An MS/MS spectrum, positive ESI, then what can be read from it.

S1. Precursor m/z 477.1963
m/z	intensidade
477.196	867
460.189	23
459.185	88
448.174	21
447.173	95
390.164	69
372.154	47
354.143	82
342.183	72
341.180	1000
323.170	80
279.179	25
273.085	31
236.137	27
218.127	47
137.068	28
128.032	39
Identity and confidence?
Ion C20H30N4NaO8+, likely [M+Na]+ of C20H30N4O8; structure open. Class: Carboxylic acids and derivatives. This ion alone may not settle the call. Estimated probability 0.91. Elutes at 1.3 min.

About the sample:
Sample origin: Streptomyces sp.
MS platform: Q Exactive
Study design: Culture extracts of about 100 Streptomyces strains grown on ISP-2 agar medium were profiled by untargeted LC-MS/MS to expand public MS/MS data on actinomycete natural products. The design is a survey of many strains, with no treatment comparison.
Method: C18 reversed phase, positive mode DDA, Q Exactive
Medium: ISP-2 agar
Time: 14 days
Extract: methanol
Material: culture extract
Dataset: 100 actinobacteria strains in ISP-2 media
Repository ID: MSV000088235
